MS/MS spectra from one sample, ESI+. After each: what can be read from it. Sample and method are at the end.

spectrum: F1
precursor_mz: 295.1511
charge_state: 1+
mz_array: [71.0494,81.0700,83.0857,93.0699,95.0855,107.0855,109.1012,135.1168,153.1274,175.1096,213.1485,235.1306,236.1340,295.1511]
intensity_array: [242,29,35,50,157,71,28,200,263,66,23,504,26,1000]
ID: The ion is C14H24NaO5+. This ion alone may not settle the call. It comes off at 4.5 min.
Peak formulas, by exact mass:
  71.0494 C4H7O+
  81.0700 C6H9+
  83.0857 C6H11+
  93.0699 C7H9+
  95.0855 C7H11+
  107.0855 C8H11+
  109.1012 C8H13+
  135.1168 C10H15+
  153.1274 C10H17O+
  175.1096 C10H16NaO+
  213.1485 C12H21O3+
  235.1306 C12H20NaO3+
  295.1511 C14H24NaO5+ precursor

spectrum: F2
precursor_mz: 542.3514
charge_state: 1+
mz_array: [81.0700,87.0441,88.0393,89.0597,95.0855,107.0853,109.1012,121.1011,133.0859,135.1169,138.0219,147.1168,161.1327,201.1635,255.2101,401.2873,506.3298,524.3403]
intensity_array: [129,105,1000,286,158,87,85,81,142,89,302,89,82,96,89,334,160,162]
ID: Ion C29H52NO6S+, likely [M+H]+ of C29H51NO6S; structure open. Likely class: Steroids and steroid derivatives. It comes off at 4.6 min.
Peak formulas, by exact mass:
  81.0700 C6H9+
  87.0441 C4H7O2+
  88.0393 C3H6NO2+
  95.0855 C7H11+
  107.0853 C8H11+
  109.1012 C8H13+
  121.1011 C9H13+
  135.1169 C10H15+
  138.0219 C3H8NO3S+
  147.1168 C11H15+
  161.1327 C12H17+
  201.1635 C15H21+
  255.2101 C19H27+
  401.2873 C26H41OS+
  506.3298 C29H48NO4S+
  524.3403 C29H50NO5S+

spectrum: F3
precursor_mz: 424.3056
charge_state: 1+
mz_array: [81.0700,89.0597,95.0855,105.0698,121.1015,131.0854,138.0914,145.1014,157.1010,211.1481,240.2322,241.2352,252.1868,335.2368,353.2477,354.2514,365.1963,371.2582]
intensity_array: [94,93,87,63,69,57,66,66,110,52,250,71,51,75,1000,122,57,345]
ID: The ion is C24H42NO5+. It comes off at 4.9 min.
Peak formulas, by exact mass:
  81.0700 C6H9+
  95.0855 C7H11+
  105.0698 C8H9+
  121.1015 C9H13+
  131.0854 C10H11+
  145.1014 C11H13+
  157.1010 C12H13+
  211.1481 C16H19+
  240.2322 C15H30NO+
  335.2368 C24H31O+
  353.2477 C24H33O2+
  371.2582 C24H35O3+

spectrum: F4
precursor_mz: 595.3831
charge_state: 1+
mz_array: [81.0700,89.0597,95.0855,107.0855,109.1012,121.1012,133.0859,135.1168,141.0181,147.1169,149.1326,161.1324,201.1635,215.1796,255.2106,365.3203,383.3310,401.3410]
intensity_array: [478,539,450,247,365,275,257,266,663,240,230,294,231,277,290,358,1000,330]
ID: The ion is C33H55O9+. It comes off at 5.1 min.
Peak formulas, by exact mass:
  81.0700 C6H9+
  95.0855 C7H11+
  107.0855 C8H11+
  109.1012 C8H13+
  121.1012 C9H13+
  135.1168 C10H15+
  141.0181 C6H5O4+
  147.1169 C11H15+
  149.1326 C11H17+
  161.1324 C12H17+
  201.1635 C15H21+
  215.1796 C16H23+
  255.2106 C19H27+
  365.3203 C27H41+
  383.3310 C27H43O+
  401.3410 C27H45O2+

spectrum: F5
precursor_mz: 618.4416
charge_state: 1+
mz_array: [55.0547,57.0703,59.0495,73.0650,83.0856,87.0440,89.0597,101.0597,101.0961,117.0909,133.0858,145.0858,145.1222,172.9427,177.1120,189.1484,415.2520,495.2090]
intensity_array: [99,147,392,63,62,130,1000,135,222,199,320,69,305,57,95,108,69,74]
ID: Ion C29H64NO12+, likely [M+NH4]+ of C29H60O12; structure open. It comes off at 5.1 min.
Peak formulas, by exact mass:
  55.0547 C4H7+
  57.0703 C4H9+
  59.0495 C3H7O+
  73.0650 C4H9O+
  83.0856 C6H11+
  87.0440 C4H7O2+
  89.0597 C4H9O2+
  101.0597 C5H9O2+
  101.0961 C6H13O+
  117.0909 C6H13O2+
  145.0858 C7H13O3+
  145.1222 C8H17O2+
  177.1120 C8H17O4+
  189.1484 C10H21O3+
  415.2520 C18H39O10+

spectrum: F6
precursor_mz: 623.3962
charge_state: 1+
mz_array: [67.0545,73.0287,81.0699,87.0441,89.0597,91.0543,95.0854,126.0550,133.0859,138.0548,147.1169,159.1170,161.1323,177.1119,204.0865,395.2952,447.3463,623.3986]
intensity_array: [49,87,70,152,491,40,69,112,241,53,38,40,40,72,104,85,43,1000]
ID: Ion C29H60NaO12+, likely [M+Na]+ of C29H60O12; structure open. This ion alone may not settle the call. It comes off at 5.1 min.
Peak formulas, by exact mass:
  67.0545 C5H7+
  73.0287 C3H5O2+
  81.0699 C6H9+
  87.0441 C4H7O2+
  89.0597 C4H9O2+
  91.0543 C7H7+
  95.0854 C7H11+
  147.1169 C11H15+
  159.1170 C12H15+
  161.1323 C12H17+
  177.1119 C8H17O4+
  623.3986 C29H60NaO12+ precursor

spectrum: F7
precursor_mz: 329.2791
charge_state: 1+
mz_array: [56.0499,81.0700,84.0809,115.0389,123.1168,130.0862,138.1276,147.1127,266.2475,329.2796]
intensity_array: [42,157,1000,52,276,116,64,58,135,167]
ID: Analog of FA 11:1 amide of lysine; mass difference +16.0313, +CH4. Ion C18H37N2O3+, neutral C18H36N2O3. The scaffold is a hypothesis. It comes off at 5.2 min.
Peak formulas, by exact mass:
  81.0700 C6H9+
  84.0809 C5H10N+
  123.1168 C9H15+
  130.0862 C6H12NO2+
  147.1127 C6H15N2O2+
  266.2475 C17H32NO+
  329.2796 C18H37N2O3+ precursor

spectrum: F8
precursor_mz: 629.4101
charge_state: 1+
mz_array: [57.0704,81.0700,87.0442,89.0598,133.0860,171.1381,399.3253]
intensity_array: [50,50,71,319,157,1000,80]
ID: Ion C30H61O13+, likely [M+H]+ of C30H60O13; structure open. Likely class: Fatty Acyls. It comes off at 5.3 min.
Peak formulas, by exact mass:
  57.0704 C4H9+
  81.0700 C6H9+
  87.0442 C4H7O2+
  89.0598 C4H9O2+
  171.1381 C10H19O2+
Ranked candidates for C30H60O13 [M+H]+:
  CCCCCCCC(=O)OCCOCCOCCOCCOCCOCCOCCOCCOCCOCCOCCO, p=44%
  CCCCC(CC)C(=O)OCCOCCOCCOCCOCCOCCOCCOCCOCCOCCOCCO, p=12%
  something else, p=44%

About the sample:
Organism or sample type: Homo sapiens
Mass spectrometer: Q Exactive
Study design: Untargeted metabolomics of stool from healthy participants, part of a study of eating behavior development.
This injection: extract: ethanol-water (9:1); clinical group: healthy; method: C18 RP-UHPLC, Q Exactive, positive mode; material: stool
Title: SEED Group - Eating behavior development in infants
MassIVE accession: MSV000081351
